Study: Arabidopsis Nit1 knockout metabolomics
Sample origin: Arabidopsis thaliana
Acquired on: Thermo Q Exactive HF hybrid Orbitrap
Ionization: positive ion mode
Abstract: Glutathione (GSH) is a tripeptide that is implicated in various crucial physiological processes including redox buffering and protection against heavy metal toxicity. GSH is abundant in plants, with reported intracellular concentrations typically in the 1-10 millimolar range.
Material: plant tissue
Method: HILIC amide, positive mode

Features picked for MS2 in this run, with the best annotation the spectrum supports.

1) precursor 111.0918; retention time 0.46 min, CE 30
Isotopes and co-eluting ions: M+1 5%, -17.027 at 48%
strong (>30%): 111.0917 [C6H11N2+ precursor]
medium (5-30%): 70.0653 [C4H8N+ (C2H3N lost)]
weak (<5%): 50.9376 68.0494 [C4H6N+ (C2H5N lost)] 96.0683
Annotation: Ion formula C6H11N2+; adduct and structure open. (p = 1.00)

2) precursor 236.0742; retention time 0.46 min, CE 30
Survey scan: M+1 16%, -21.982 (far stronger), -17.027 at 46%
strong (>30%): 141.0008 [C6H5O2S+ (piece *S(=O)(=O)c1ccccc1)] 219.0476 [C12H11O2S+ (NH3 lost)]
medium (5-30%): 95.0494 [C6H7O+] 219.1653
Annotation: C12H10O2S, seen as [M+NH4]+; assigned to Diphenylsulfone, O=S(=O)(c1ccccc1)c1ccccc1. (p = 0.95).
Chance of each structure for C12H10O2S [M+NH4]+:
- Diphenylsulfone, O=S(=O)(c1ccccc1)c1ccccc1, p=0.95
- none of these, p=0.05

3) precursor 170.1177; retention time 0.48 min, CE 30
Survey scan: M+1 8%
strong (>30%): 55.0546 [C4H7+] 83.0856 [C6H11+ (C3H5NO2 lost)] 97.1013 [C7H13+ (C2H3NO2 lost)] 107.0856 [C8H11+ (CH5NO2 lost)] 124.1122 [C8H14N+ (CH2O2 lost)] 125.0962 [C8H13O+ (CH3NO lost)] 135.0805 [C9H11O+ (H2O + NH3 lost)] 142.1228 [C8H16NO+ (CO lost)] 170.1174 [C9H16NO2+ precursor]
medium (5-30%): 67.0544 [C5H7+] 79.0543 [C6H7+ (C3H9NO2 lost)] 81.0699 [C6H9+ (C3H7NO2 lost)] 93.0699 [C7H9+ (C2H7NO2 lost)] 153.0911 [C9H13O2+ (NH3 lost)]
Annotation: Ion formula C9H16NO2+; adduct and structure open. (p = 1.00)

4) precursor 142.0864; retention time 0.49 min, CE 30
strong (>30%): 70.0652 [C4H8N+ (C3H4O2 lost)] 96.0805 [C6H10N+ (CH2O2 lost)] 142.0862 [C7H12NO2+ precursor]
medium (5-30%): 52.9266 83.0859 [C6H11+ (CHNO2 lost)]
Annotation: Ion formula C7H12NO2+; adduct and structure open. (p = 0.99)

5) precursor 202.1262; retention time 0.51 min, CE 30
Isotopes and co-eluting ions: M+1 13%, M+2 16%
strong (>30%): 138.1278 [C9H16N+ (CH4OS lost)] 202.1261 [C10H20NOS+ precursor]
medium (5-30%): 65.0056 [CH5OS+] 82.0650 [C5H8N+] 93.0699 [C7H9+] 96.0808 [C6H10N+] 121.1011 [C9H13+ (CH7NOS lost)]
weak (<5%): 79.0542 [C6H7+] 81.0701 [C6H9+] 95.0854 [C7H11+] 139.0749 167.0703 184.1336 200.2537
Annotation: [M+H]+ of C10H19NOS: 9-methanesulfinylnonanenitrile, C[S+]([O-])CCCCCCCCC#N, or an isomer much like it. (p = 0.92).
Chance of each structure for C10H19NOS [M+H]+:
- 9-methanesulfinylnonanenitrile, C[S+]([O-])CCCCCCCCC#N, p=0.47
- none of these, p=0.53

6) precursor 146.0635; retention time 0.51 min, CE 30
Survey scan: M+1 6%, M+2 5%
strong (>30%): 55.0547 [C4H7+ (C2H5NOS lost)] 61.0109 [C2H5S+ (C4H7NO lost)] 82.0656 [C5H8N+ (CH4OS lost)] 87.0262 [C4H7S+ (C2H5NO lost)] 98.0600 [C5H8NO+ (CH4S lost)] 101.0424 [C5H9S+ (CH3NO lost)] 146.0632 [C6H12NOS+ precursor]
medium (5-30%): 65.0057 [CH5OS+ (C5H7N lost)] 70.0652 [C4H8N+ (C2H4OS lost)] 75.0264 [C3H7S+ (C3H5NO lost)] 81.0338 [C5H5O+ (CH7NS lost)] 129.0373 [C6H9OS+ (NH3 lost)]
Annotation: Ion formula C6H12NOS+; adduct and structure open. (p = 1.00)

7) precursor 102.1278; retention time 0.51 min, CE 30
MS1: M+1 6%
strong (>30%): 102.1278 [C6H16N+ precursor]
medium (5-30%): 58.0654 [C3H8N+ (C3H8 lost)] 74.0965 [C4H12N+ (C2H4 lost)]
weak (<5%): 56.0498 72.0809 [C4H10N+ (C2H6 lost)]
Annotation: C6H16N+; most likely C6H15N as [M+H]+. No structure assigned. Class: Organonitrogen compounds. (p = 0.92).
Chance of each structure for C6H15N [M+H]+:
- Triethylamine, CCN(CC)CC, p=0.45
- none of these, p=0.55

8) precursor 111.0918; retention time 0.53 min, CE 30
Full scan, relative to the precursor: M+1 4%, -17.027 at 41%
strong (>30%): 111.0917 [C6H11N2+ precursor]
medium (5-30%): 70.0652 [C4H8N+ (C2H3N lost)]
weak (<5%): 68.0497 [C4H6N+ (C2H5N lost)] 83.0490 83.0604 [C4H7N2+ (C2H4 lost)] 96.0681
Annotation: Ion formula C6H11N2+; adduct and structure open. (p = 1.00)

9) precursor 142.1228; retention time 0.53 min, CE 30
strong (>30%): 70.0652 [C4H8N+ (C4H8O lost)] 114.0911 [C6H12NO+ (C2H4 lost)] 142.1227 [C8H16NO+ precursor]
medium (5-30%): 83.0856 [C6H11+ (C2H5NO lost)] 111.8531 113.9641
Annotation: Ion formula C8H16NO+; adduct and structure open. (p = 0.98)

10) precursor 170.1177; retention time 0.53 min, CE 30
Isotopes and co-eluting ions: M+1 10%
strong (>30%): 83.0856 [C6H11+ (C3H5NO2 lost)] 97.1013 [C7H13+ (C2H3NO2 lost)] 107.0856 [C8H11+ (CH5NO2 lost)] 124.1123 [C8H14N+ (CH2O2 lost)] 125.0962 [C8H13O+ (CH3NO lost)] 135.0805 [C9H11O+ (H2O + NH3 lost)] 142.1227 [C8H16NO+ (CO lost)] 170.1178 [C9H16NO2+ precursor]
medium (5-30%): 55.0546 [C4H7+] 67.0544 [C5H7+] 79.0543 [C6H7+ (C3H9NO2 lost)] 86.0601 [C4H8NO+ (C5H8O lost)] 93.0700 [C7H9+ (C2H7NO2 lost)] 153.0911 [C9H13O2+ (NH3 lost)]
Annotation: Ion formula C9H16NO2+; adduct and structure open. (p = 1.00)

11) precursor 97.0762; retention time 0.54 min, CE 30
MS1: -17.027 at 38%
strong (>30%): 97.0761 [C5H9N2+ precursor]
medium (5-30%): 69.0449 [C3H5N2+ (C2H4 lost)]
weak (<5%): 56.0498 [C3H6N+ (C2H3N lost)] 80.0132 82.0526
Annotation: Ion formula C5H9N2+; adduct and structure open. (p = 1.00)

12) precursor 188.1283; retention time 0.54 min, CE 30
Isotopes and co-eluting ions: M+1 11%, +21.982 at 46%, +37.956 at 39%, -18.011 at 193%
strong (>30%): 170.1177 [C9H16NO2+ (H2O lost)]
medium (5-30%): 79.0543 [C6H7+] 83.0857 [C6H11+] 97.1012 [C7H13+ (C2H5NO3 lost)] 107.0856 [C8H11+ (CH7NO3 lost)] 124.1122 [C8H14N+ (CH2O2 + H2O lost)] 125.0962 [C8H13O+ (CH5NO2 lost)] 135.0804 [C9H11O+ (2 H2O + NH3 lost)] 142.1226 [C8H16NO+ (CH2O2 lost)] 152.1073 [C9H14NO+ (2 H2O lost)] 153.0911 [C9H13O2+ (H2O + NH3 lost)]
weak (<5%): 55.0546 [C4H7+] 67.0544 [C5H7+] 93.0698 [C7H9+ (C2H9NO3 lost)]
Annotation: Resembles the [M+H]+ spectrum of Azelaic acid (O=C(O)CCCCCCCC(=O)O, m/z 189.1121); the precursor differs by +HN -O. 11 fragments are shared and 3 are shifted. Likely C9H17NO3, observed as [M+H]+. Suggests O replaced by NH (such as acid to amide). The formula is firmer than the structure.

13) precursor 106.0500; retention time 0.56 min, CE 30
strong (>30%): 60.0447 [C2H6NO+ (CH2O2 lost)] 64.9275
medium (5-30%): 88.0393 [C3H6NO2+ (H2O lost)]
weak (<5%): 63.0583
Annotation: C3H8NO3+; most likely C3H7NO3 as [M+H]+. No structure assigned. Class: Carboxylic acids and derivatives. (p = 0.97).
Chance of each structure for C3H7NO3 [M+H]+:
- SERINE, NC(CO)C(=O)O, p=0.40
- none of these, p=0.60

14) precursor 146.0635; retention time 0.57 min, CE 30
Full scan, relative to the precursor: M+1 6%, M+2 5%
strong (>30%): 55.0547 [C4H7+ (C2H5NOS lost)] 61.0108 [C2H5S+ (C4H7NO lost)] 82.0652 [C5H8N+ (CH4OS lost)] 87.0266 [C4H7S+ (C2H5NO lost)] 98.0600 [C5H8NO+ (CH4S lost)] 101.0420 [C5H9S+ (CH3NO lost)] 146.0633 [C6H12NOS+ precursor]
medium (5-30%): 63.0356 65.0058 [CH5OS+ (C5H7N lost)] 74.0830 89.9020 121.9669 129.0376 [C6H9OS+ (NH3 lost)]
Annotation: Ion formula C6H12NOS+; adduct and structure open. (p = 1.00)

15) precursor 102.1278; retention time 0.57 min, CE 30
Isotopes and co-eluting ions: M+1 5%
strong (>30%): 102.1279 [C6H16N+ precursor]
medium (5-30%): 58.0655 [C3H8N+ (C3H8 lost)] 74.0965 [C4H12N+ (C2H4 lost)]
weak (<5%): 56.0499 72.0809 [C4H10N+ (C2H6 lost)]
Annotation: C6H16N+; most likely C6H15N as [M+H]+. No structure assigned. (p = 0.92).
Chance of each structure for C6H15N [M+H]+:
- Triethylamine, CCN(CC)CC, p=0.45
- none of these, p=0.55

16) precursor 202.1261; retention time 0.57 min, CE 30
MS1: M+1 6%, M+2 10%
strong (>30%): 138.1279 [C9H16N+ (piece *CCCCCCCCC#N)] 202.1263 [C10H20NOS+ precursor]
medium (5-30%): 65.0058 79.0543 [C6H7+] 82.0653 [C5H8N+ (piece *CCCCC#N)] 93.0700 [C7H9+] 121.1010 [C9H13+ (CH7NOS lost)]
weak (<5%): 58.0654 81.0700 [C6H9+] 95.0857 [C7H11+] 96.0808 [C6H10N+ (piece *CCCCCC#N)] 184.1328
Annotation: Level 2: 9-methanesulfinylnonanenitrile | C10H19NOS | [M+H]+ | CS(=O)CCCCCCCCC#N

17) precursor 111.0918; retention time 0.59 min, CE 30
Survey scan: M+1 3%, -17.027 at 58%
strong (>30%): 111.0918 [C6H11N2+ precursor]
medium (5-30%): 70.0653 [C4H8N+ (C2H3N lost)]
weak (<5%): 68.0496 [C4H6N+ (C2H5N lost)] 83.0489 83.0606 [C4H7N2+ (C2H4 lost)] 84.0807 [C5H10N+ (HCN lost)] 96.0678
Annotation: Ion formula C6H11N2+; adduct and structure open. (p = 1.00)

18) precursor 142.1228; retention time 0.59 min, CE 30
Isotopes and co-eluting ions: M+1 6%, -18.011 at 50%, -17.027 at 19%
strong (>30%): 70.0650 [C4H8N+ (C4H8O lost)] 96.0525 142.1222 [C8H16NO+ precursor]
Annotation: Ion formula C8H16NO+; adduct and structure open. (p = 0.99)

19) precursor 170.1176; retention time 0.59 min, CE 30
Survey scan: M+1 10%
strong (>30%): 83.0856 [C6H11+ (C3H5NO2 lost)] 97.1013 [C7H13+ (C2H3NO2 lost)] 107.0856 [C8H11+ (CH5NO2 lost)] 124.1122 [C8H14N+ (CH2O2 lost)] 125.0962 [C8H13O+ (CH3NO lost)] 135.0805 [C9H11O+ (H2O + NH3 lost)] 142.1227 [C8H16NO+ (CO lost)] 170.1180 [C9H16NO2+ precursor]
medium (5-30%): 55.0546 [C4H7+] 67.0544 [C5H7+] 79.0544 [C6H7+ (C3H9NO2 lost)] 86.0601 [C4H8NO+ (C5H8O lost)] 93.0700 [C7H9+ (C2H7NO2 lost)] 153.0910 [C9H13O2+ (NH3 lost)]
Annotation: Ion formula C9H16NO2+; adduct and structure open. (p = 1.00)

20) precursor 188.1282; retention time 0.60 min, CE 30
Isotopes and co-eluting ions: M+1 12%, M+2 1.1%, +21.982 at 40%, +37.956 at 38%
strong (>30%): 125.0962 [C8H13O+ (CH5NO2 lost)] 170.1176 [C9H16NO2+ (H2O lost)]
medium (5-30%): 79.0545 [C6H7+] 83.0856 [C6H11+] 97.1012 [C7H13+ (C2H5NO3 lost)] 107.0856 [C8H11+ (CH7NO3 lost)] 124.1122 [C8H14N+ (CH2O2 + H2O lost)] 135.0804 [C9H11O+ (2 H2O + NH3 lost)] 142.1229 [C8H16NO+ (CH2O2 lost)] 152.1073 [C9H14NO+ (2 H2O lost)] 153.0914 [C9H13O2+ (H2O + NH3 lost)]
weak (<5%): 55.0545 [C4H7+] 67.0542 [C5H7+]
Annotation: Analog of Azelaic acid (O=C(O)CCCCCCCC(=O)O); mass difference -0.9840, +HN -O. 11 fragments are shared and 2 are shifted. So [M+H]+ of C9H17NO3. Treat the relationship as a lead only.

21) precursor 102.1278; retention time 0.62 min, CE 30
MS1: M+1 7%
strong (>30%): 102.1278 [C6H16N+ precursor]
medium (5-30%): 58.0654 [C3H8N+ (C3H8 lost)] 74.0965 [C4H12N+ (C2H4 lost)]
weak (<5%): 56.0498 72.0808 [C4H10N+ (C2H6 lost)]
Annotation: C6H16N+; most likely C6H15N as [M+H]+. No structure assigned. (p = 0.92).
Chance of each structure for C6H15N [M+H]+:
- Triethylamine, CCN(CC)CC, p=0.45
- none of these, p=0.55

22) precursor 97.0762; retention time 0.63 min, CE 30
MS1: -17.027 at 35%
strong (>30%): 97.0761 [C5H9N2+ precursor]
medium (5-30%): 69.0448 [C3H5N2+ (C2H4 lost)]
weak (<5%): 56.0499 [C3H6N+ (C2H3N lost)] 69.0005 82.0530
Annotation: Ion formula C5H9N2+; adduct and structure open. (p = 1.00).
Chance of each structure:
- 2-ethyl-1H-imidazole, CCc1ncc[nH]1 as [M+H]+, p=0.25
- 1,3-dimethylimidazolium, Cn1cc[n+](C)c1 as [M]+, p=0.06
- none of these, p=0.69

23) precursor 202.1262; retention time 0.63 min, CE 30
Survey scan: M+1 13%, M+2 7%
strong (>30%): 138.1279 [C9H16N+ (piece *CCCCCCCCC#N)] 202.1261 [C10H20NOS+ precursor]
medium (5-30%): 65.0057 82.0651 [C5H8N+ (piece *CCCCC#N)] 93.0701 [C7H9+] 96.0806 [C6H10N+ (piece *CCCCCC#N)] 121.1012 [C9H13+ (CH7NOS lost)]
weak (<5%): 59.0480 79.0538 [C6H7+] 81.0699 [C6H9+] 95.0853 [C7H11+]
Annotation: Level 2: 9-methanesulfinylnonanenitrile | C10H19NOS | [M+H]+ | CS(=O)CCCCCCCCC#N

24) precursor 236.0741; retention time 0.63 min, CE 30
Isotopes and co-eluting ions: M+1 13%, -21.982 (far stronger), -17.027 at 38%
strong (>30%): 219.0476 [C12H11O2S+ (NH3 lost)]
medium (5-30%): 112.9691 [C4HO2S+] 141.0008 [C6H5O2S+ (C6H9N lost)]
Annotation: Ion formula C12H14NO2S+; adduct and structure open. (p = 1.00)

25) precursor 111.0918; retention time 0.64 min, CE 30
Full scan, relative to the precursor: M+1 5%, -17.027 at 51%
strong (>30%): 111.0918 [C6H11N2+ precursor]
medium (5-30%): 68.0496 [C4H6N+ (C2H5N lost)] 70.0652 [C4H8N+ (C2H3N lost)]
weak (<5%): 83.0606 [C4H7N2+ (C2H4 lost)] 96.0683
Annotation: Ion formula C6H11N2+; adduct and structure open. (p = 1.00)

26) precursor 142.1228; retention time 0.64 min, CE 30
strong (>30%): 70.0654 [C4H8N+ (C4H8O lost)] 83.0855 [C6H11+ (C2H5NO lost)]
medium (5-30%): 117.8893
Annotation: Ion formula C8H16NO+; adduct and structure open. (p = 0.98)

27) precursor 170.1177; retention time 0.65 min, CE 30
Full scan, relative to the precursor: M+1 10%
strong (>30%): 55.0546 [C4H7+] 83.0856 [C6H11+ (C3H5NO2 lost)] 97.1013 [C7H13+ (C2H3NO2 lost)] 107.0856 [C8H11+ (CH5NO2 lost)] 124.1122 [C8H14N+ (CH2O2 lost)] 125.0962 [C8H13O+ (CH3NO lost)] 135.0805 [C9H11O+ (H2O + NH3 lost)] 142.1228 [C8H16NO+ (CO lost)] 170.1180 [C9H16NO2+ precursor]
medium (5-30%): 67.0545 [C5H7+] 79.0543 [C6H7+ (C3H9NO2 lost)] 86.0601 [C4H8NO+ (C5H8O lost)] 93.0700 [C7H9+ (C2H7NO2 lost)] 153.0912 [C9H13O2+ (NH3 lost)]
Annotation: Ion formula C9H16NO2+; adduct and structure open. (p = 1.00)

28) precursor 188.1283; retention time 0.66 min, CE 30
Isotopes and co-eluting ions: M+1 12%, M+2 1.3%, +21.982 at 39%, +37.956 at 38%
strong (>30%): 170.1177 [C9H16NO2+ (H2O lost)]
medium (5-30%): 79.0543 [C6H7+] 83.0854 [C6H11+] 97.1014 [C7H13+ (C2H5NO3 lost)] 107.0856 [C8H11+ (CH7NO3 lost)] 124.1122 [C8H14N+ (CH2O2 + H2O lost)] 125.0962 [C8H13O+ (CH5NO2 lost)] 135.0807 [C9H11O+ (2 H2O + NH3 lost)] 142.1228 [C8H16NO+ (CH2O2 lost)] 152.1071 [C9H14NO+ (2 H2O lost)] 153.0911 [C9H13O2+ (H2O + NH3 lost)]
weak (<5%): 67.0545 [C5H7+] 93.0701 [C7H9+ (C2H9NO3 lost)]
Annotation: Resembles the [M+H]+ spectrum of Azelaic acid (O=C(O)CCCCCCCC(=O)O, m/z 189.1121); the precursor differs by +HN -O. (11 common, 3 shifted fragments) Formula C9H17NO3, [M+H]+. The link is tentative.

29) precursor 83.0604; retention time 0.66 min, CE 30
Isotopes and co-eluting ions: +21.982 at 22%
strong (>30%): 83.0605 [C4H7N2+ precursor]
medium (5-30%): 56.0498 [C3H6N+ (HCN lost)]
weak (<5%): 55.0547 57.9776 76.0004
Annotation: C4H7N2+; most likely C4H6N2 as [M+H]+. No structure assigned. (p = 0.92).
Chance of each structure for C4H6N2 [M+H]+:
- Fomepizole, Cc1cn[nH]c1, p=0.18
- 1-Methylimidazole, Cn1ccnc1, p=0.06
- 4-methylimidazole, Cc1cnc[nH]1, p=0.05
- none of these, p=0.71

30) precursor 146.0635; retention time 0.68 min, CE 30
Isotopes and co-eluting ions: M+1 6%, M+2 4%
strong (>30%): 55.0546 [C4H7+ (C2H5NOS lost)] 61.0109 [C2H5S+ (C4H7NO lost)] 82.0651 [C5H8N+ (CH4OS lost)] 87.0267 [C4H7S+ (C2H5NO lost)] 98.0603 [C5H8NO+ (CH4S lost)] 101.0423 [C5H9S+ (CH3NO lost)] 146.0631 [C6H12NOS+ precursor]
medium (5-30%): 50.8961 65.0058 [CH5OS+ (C5H7N lost)] 75.0265 [C3H7S+ (C3H5NO lost)] 81.0337 [C5H5O+ (CH7NS lost)] 83.8726 86.0607 [C4H8NO+ (C2H4S lost)] 129.0369 [C6H9OS+ (NH3 lost)]
Annotation: Ion formula C6H12NOS+; adduct and structure open. (p = 1.00)

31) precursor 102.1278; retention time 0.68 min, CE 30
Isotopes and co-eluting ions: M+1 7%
strong (>30%): 102.1278 [C6H16N+ precursor]
medium (5-30%): 58.0654 [C3H8N+ (C3H8 lost)] 74.0965 [C4H12N+ (C2H4 lost)]
weak (<5%): 56.0498 72.0809 [C4H10N+ (C2H6 lost)]
Annotation: C6H16N+; most likely C6H15N as [M+H]+. No structure assigned. Class: Organonitrogen compounds. (p = 0.92).
Chance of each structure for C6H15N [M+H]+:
- Triethylamine, CCN(CC)CC, p=0.45
- none of these, p=0.55

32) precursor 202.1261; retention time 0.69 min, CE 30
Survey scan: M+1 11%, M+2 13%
strong (>30%): 138.1279 [C9H16N+ (piece *CCCCCCCCC#N)] 202.1263 [C10H20NOS+ precursor]
medium (5-30%): 65.0058 93.0698 [C7H9+] 96.0806 [C6H10N+ (piece *CCCCCC#N)] 121.1009 [C9H13+ (CH7NOS lost)]
weak (<5%): 55.0545 58.0654 79.0540 [C6H7+] 81.0699 [C6H9+] 82.0652 [C5H8N+ (piece *CCCCC#N)] 95.0856 [C7H11+] 139.0753 167.0699
Annotation: [M+H]+, C10H19NOS, CS(=O)CCCCCCCCC#N, 9-methanesulfinylnonanenitrile [level 2]

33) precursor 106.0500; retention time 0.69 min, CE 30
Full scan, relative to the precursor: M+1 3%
strong (>30%): 60.0447 [C2H6NO+ (CH2O2 lost)] 64.9274
medium (5-30%): 88.0398 [C3H6NO2+ (H2O lost)]
weak (<5%): 70.0885
Annotation: C3H8NO3+; most likely C3H7NO3 as [M+H]+. No structure assigned. (p = 0.96).
Chance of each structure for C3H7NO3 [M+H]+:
- SERINE, NC(CO)C(=O)O, p=0.40
- none of these, p=0.60
